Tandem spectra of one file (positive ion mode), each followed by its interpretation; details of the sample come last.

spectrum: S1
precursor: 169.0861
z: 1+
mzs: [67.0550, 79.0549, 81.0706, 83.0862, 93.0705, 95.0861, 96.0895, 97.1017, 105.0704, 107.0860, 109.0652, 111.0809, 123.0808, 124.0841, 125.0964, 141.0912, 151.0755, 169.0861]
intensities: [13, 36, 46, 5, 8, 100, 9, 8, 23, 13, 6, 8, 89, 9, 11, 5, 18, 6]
annotation: ["C5H7+", "C6H7+", "C6H9+", "C6H11+", "C7H9+", "C7H11+", null, "C7H13+", "C8H9+", "C8H11+", "C7H9O+", "C7H11O+", "C8H11O+", null, "C8H13O+", "C8H13O2+", "C9H11O2+", "C9H13O3+ (precursor)"]
Call: The ion is C9H13O3+. Eluted at 2.4 min.

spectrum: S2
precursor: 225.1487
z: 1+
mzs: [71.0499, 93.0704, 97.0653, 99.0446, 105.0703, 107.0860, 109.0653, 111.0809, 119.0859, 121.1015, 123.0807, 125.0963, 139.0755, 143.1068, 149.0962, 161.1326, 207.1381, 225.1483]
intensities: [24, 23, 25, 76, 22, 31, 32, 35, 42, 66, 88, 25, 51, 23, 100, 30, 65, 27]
annotation: ["C4H7O+", "C7H9+", "C6H9O+", "C5H7O2+", "C8H9+", "C8H11+", "C7H9O+", "C7H11O+", "C9H11+", "C9H13+", "C8H11O+", "C8H13O+", "C8H11O2+", "C8H15O2+", "C10H13O+", "C12H17+", "C13H19O2+", "C13H21O3+ (precursor)"]
Call: The ion is C13H21O3+. Eluted at 2.5 min.

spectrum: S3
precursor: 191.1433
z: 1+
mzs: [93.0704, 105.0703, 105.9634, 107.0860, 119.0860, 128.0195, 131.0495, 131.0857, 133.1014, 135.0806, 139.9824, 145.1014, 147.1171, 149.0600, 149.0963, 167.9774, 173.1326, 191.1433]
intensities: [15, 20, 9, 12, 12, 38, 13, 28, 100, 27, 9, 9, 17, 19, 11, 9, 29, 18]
annotation: ["C7H9+", "C8H9+", null, "C8H11+", "C9H11+", null, null, "C10H11+", "C10H13+", "C9H11O+", null, "C11H13+", "C11H15+", null, "C10H13O+", null, "C13H17+", "C13H19O+ (precursor)"]
Call: The ion is C13H19O+. Eluted at 2.5 min.

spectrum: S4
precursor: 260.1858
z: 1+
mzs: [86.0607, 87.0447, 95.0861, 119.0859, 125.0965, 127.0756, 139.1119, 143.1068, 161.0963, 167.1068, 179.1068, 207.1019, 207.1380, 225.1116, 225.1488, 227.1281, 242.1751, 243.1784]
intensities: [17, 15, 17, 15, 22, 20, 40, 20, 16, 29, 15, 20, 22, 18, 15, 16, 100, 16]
annotation: [null, "C4H7O2+", "C7H11+", "C9H11+", "C8H13O+", "C7H11O2+", "C9H15O+", "C8H15O2+", "C11H13O+", "C10H15O2+", "C11H15O2+", null, "C13H19O2+", null, "C13H21O3+", null, "C13H24NO3+", null]
Call: The ion is C13H26NO4+. Eluted at 2.6 min.

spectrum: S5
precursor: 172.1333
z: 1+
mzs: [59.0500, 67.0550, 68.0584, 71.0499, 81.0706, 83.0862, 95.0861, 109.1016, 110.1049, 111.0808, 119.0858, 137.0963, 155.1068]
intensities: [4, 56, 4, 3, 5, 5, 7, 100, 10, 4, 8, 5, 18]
annotation: ["C3H7O+", "C5H7+", null, null, "C6H9+", "C6H11+", "C7H11+", "C8H13+", null, "C7H11O+", "C9H11+", "C9H13O+", "C9H15O2+"]
Call: Ion C9H18NO2+, likely [M+NH4]+ of C9H14O2; structure open. Eluted at 2.7 min.

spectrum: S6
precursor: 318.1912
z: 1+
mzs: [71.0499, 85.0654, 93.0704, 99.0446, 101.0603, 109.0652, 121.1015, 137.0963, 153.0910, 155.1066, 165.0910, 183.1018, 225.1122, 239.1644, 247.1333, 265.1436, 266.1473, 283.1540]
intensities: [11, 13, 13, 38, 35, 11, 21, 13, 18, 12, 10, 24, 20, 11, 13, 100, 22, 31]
annotation: ["C4H7O+", "C5H9O+", "C7H9+", "C5H7O2+", "C5H9O2+", "C7H9O+", "C9H13+", "C9H13O+", "C9H13O2+", "C9H15O2+", "C10H13O2+", "C10H15O3+", "C12H17O4+", "C14H23O3+", "C15H19O3+", "C15H21O4+", null, "C15H23O5+"]
Call: Ion C15H28NO6+, likely [M+NH4]+ of C15H24O6; structure open. Eluted at 2.8 min.

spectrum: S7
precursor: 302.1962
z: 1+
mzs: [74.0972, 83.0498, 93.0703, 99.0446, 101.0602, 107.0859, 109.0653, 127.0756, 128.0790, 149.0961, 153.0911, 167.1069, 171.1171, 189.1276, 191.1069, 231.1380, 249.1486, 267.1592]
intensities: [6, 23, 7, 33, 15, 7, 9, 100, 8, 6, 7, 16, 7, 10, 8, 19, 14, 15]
annotation: [null, "C5H7O+", "C7H9+", "C5H7O2+", "C5H9O2+", "C8H11+", "C7H9O+", "C7H11O2+", null, "C10H13O+", "C9H13O2+", "C10H15O2+", "C13H15+", "C13H17O+", "C12H15O2+", "C15H19O2+", "C15H21O3+", "C15H23O4+"]
Call: Ion C15H28NO5+, likely [M+NH4]+ of C15H24O5; structure open. Eluted at 2.8 min.
Structure candidates for C15H24O5 [M+NH4]+, most likely first: 14-hydroxypentadecane-2,5,8,11-tetrone, CC(=O)CCC(=O)CCC(=O)CCC(=O)CCC(C)O 0.15; not listed 0.85

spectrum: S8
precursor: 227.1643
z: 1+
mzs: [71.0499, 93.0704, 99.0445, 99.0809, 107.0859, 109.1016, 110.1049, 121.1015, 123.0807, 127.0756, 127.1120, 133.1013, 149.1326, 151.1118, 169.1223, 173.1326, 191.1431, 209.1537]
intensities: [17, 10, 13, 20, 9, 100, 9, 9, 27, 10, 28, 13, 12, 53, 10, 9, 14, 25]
annotation: ["C4H7O+", "C7H9+", "C5H7O2+", "C6H11O+", "C8H11+", "C8H13+", null, "C9H13+", "C8H11O+", "C7H11O2+", "C8H15O+", "C10H13+", "C11H17+", "C10H15O+", "C10H17O2+", "C13H17+", "C13H19O+", "C13H21O2+"]
Call: The ion is C13H23O3+. Eluted at 2.8 min.

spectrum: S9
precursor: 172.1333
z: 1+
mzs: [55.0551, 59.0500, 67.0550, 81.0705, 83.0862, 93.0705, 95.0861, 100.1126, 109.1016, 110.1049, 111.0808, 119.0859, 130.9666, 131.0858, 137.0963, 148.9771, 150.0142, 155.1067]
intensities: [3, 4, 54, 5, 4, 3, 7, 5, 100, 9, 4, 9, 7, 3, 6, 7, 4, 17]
annotation: [null, "C3H7O+", "C5H7+", "C6H9+", "C6H11+", null, "C7H11+", null, "C8H13+", null, "C7H11O+", "C9H11+", null, null, "C9H13O+", null, null, "C9H15O2+"]
Call: Ion C9H18NO2+, likely [M+NH4]+ of C9H14O2; structure open. Eluted at 2.9 min.

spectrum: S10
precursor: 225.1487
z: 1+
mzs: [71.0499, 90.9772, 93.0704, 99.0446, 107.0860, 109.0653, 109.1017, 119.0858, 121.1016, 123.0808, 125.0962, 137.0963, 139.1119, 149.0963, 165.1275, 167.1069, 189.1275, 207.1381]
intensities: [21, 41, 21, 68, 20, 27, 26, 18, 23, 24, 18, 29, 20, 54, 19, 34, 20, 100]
annotation: ["C4H7O+", null, "C7H9+", "C5H7O2+", "C8H11+", "C7H9O+", "C8H13+", "C9H11+", "C9H13+", "C8H11O+", "C8H13O+", "C9H13O+", "C9H15O+", "C10H13O+", "C11H17O+", "C10H15O2+", "C13H17O+", "C13H19O2+"]
Call: The ion is C13H21O3+. Eluted at 3.0 min.

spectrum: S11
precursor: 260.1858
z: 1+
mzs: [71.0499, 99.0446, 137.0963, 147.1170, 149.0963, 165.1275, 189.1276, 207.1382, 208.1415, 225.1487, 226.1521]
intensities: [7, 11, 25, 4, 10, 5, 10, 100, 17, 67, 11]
annotation: ["C4H7O+", "C5H7O2+", "C9H13O+", "C11H15+", "C10H13O+", "C11H17O+", "C13H17O+", "C13H19O2+", null, "C13H21O3+", null]
Call: Ion C13H26NO4+, likely [M+NH4]+ of C13H22O4; structure open. Eluted at 3.0 min.

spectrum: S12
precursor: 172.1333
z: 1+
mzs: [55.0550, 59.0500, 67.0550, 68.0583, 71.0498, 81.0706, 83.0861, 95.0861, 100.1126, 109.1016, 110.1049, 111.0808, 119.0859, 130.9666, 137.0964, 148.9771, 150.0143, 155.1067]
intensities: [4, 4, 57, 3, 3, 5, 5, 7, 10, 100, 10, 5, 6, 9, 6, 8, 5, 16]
annotation: [null, null, "C5H7+", null, null, "C6H9+", "C6H11+", "C7H11+", null, "C8H13+", null, "C7H11O+", "C9H11+", null, "C9H13O+", null, null, "C9H15O2+"]
Call: Ion C9H18NO2+, likely [M+NH4]+ of C9H14O2; structure open. Eluted at 3.1 min.

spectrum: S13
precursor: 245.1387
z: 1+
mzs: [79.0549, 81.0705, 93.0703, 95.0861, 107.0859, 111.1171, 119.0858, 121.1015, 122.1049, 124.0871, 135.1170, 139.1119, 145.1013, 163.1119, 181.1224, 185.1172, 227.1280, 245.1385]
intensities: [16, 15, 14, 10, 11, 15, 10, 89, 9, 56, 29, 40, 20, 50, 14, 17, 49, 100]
annotation: ["C6H7+", "C6H9+", "C7H9+", "C7H11+", "C8H11+", "C8H15+", "C9H11+", "C9H13+", null, null, "C10H15+", "C9H15O+", "C11H13+", "C11H15O+", "C11H17O2+", "C10H17O3+", "C12H19O4+", "C12H21O5+ (precursor)"]
Call: Ion C12H21O5+, likely [M+H]+ of C12H20O5; structure open. Eluted at 3.1 min.
Structure candidates for C12H20O5 [M+H]+, most likely first: Pandangolide 1a, CC1CCCCCC(O)C(=O)C(O)CC(=O)O1 0.09; 6-[5-(carboxymethyl)oxolan-2-yl]hexanoic acid, O=C(O)CCCCCC1CCC(CC(=O)O)O1 0.05; O=C(O)CCCCCCCC1OC(=O)CC1O 0.03; not listed 0.83

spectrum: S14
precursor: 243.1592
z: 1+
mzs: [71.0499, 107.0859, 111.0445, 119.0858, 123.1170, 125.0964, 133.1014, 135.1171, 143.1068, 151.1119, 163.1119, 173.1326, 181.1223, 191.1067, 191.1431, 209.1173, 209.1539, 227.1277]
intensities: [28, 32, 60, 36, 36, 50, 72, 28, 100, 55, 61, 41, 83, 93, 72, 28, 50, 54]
annotation: ["C4H7O+", "C8H11+", "C6H7O2+", "C9H11+", "C9H15+", "C8H13O+", "C10H13+", "C10H15+", "C8H15O2+", "C10H15O+", "C11H15O+", null, "C11H17O2+", "C12H15O2+", null, "C12H17O3+", null, "C12H19O4+"]
Call: The ion is C13H23O4+. Eluted at 3.2 min.

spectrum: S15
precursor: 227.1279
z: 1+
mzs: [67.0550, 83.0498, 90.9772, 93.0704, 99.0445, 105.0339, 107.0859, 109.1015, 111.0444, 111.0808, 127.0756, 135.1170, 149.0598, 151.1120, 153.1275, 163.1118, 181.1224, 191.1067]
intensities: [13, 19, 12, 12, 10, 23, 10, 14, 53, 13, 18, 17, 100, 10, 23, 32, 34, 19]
annotation: ["C5H7+", "C5H7O+", null, "C7H9+", "C5H7O2+", "C7H5O+", "C8H11+", "C8H13+", "C6H7O2+", "C7H11O+", "C7H11O2+", "C10H15+", "C9H9O2+", "C10H15O+", "C10H17O+", "C11H15O+", "C11H17O2+", "C12H15O2+"]
Call: The ion is C12H19O4+. Eluted at 3.2 min.

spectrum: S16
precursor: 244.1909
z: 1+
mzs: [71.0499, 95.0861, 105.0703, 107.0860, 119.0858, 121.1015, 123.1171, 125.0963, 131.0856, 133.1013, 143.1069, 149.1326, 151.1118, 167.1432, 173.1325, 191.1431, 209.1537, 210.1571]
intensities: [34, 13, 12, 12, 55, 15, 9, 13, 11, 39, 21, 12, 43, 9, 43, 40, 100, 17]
annotation: ["C4H7O+", "C7H11+", "C8H9+", "C8H11+", "C9H11+", "C9H13+", "C9H15+", "C8H13O+", "C10H11+", "C10H13+", "C8H15O2+", "C11H17+", "C10H15O+", "C11H19O+", "C13H17+", "C13H19O+", "C13H21O2+", null]
Call: Ion C13H26NO3+, likely [M+NH4]+ of C13H22O3; structure open. Eluted at 3.3 min.

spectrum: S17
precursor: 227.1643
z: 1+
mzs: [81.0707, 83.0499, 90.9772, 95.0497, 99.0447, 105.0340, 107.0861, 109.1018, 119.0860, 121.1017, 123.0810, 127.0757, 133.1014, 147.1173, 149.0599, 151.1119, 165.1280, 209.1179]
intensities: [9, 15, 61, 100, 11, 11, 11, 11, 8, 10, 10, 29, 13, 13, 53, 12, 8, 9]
annotation: ["C6H9+", "C5H7O+", null, "C6H7O+", "C5H7O2+", "C7H5O+", "C8H11+", "C8H13+", "C9H11+", "C9H13+", "C8H11O+", "C7H11O2+", "C10H13+", "C11H15+", null, "C10H15O+", "C11H17O+", null]
Call: Ion C13H23O3+, likely [M+H]+ of C13H22O3; structure open. Eluted at 3.4 min.

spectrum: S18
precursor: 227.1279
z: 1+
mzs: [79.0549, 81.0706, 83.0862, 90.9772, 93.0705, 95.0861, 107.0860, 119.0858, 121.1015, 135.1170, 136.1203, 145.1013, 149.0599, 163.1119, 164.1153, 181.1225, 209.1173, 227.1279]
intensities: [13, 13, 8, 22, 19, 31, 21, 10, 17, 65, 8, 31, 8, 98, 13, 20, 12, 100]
annotation: ["C6H7+", "C6H9+", "C6H11+", null, "C7H9+", "C7H11+", "C8H11+", "C9H11+", "C9H13+", "C10H15+", null, "C11H13+", null, "C11H15O+", null, "C11H17O2+", "C12H17O3+", "C12H19O4+ (precursor)"]
Call: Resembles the [M+H]+ spectrum of Dodecanedioic acid (O=C(O)CCCCCCCCCCC(=O)O, m/z 231.1591); the precursor differs by -H4. Formula C12H18O4, [M+H]+. The formula is firmer than the structure. Eluted at 3.5 min.

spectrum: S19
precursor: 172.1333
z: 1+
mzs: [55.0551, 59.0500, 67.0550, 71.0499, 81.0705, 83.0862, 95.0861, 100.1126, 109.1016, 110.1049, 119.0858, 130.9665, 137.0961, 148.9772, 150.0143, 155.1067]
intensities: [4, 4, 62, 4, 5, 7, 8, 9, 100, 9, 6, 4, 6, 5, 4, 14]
annotation: [null, null, "C5H7+", null, "C6H9+", "C6H11+", "C7H11+", null, "C8H13+", null, "C9H11+", null, "C9H13O+", null, null, "C9H15O2+"]
Call: Ion C9H18NO2+, likely [M+NH4]+ of C9H14O2; structure open. Eluted at 3.8 min.

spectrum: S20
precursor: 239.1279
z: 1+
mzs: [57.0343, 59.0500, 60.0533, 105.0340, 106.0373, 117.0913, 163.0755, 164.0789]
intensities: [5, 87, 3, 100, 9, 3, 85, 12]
annotation: ["C3H5O+", "C3H7O+", null, "C7H5O+", null, null, "C10H11O2+", null]
Call: Ion C13H19O4+, likely [M+H]+ of C13H18O4; structure open. Likely class: Benzene and substituted derivatives. Eluted at 3.9 min.
Structure candidates for C13H18O4 [M+H]+, most likely first: 1-(1-hydroxypropan-2-yloxy)propan-2-yl benzoate, CC(CO)OCC(C)OC(=O)c1ccccc1 0.05; 3-(3-hydroxypropoxy)propyl benzoate, O=C(OCCCOCCCO)c1ccccc1 0.04; 1-(2-hydroxypropoxy)propan-2-yl benzoate, CC(O)COCC(C)OC(=O)c1ccccc1 0.03; not listed 0.88

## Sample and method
Source: Homo sapiens
Mass spectrometer: Q Exactive
Study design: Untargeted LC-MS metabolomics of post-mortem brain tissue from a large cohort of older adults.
Material: brain tissue
Study: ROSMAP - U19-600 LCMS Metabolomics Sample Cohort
Keywords: brain
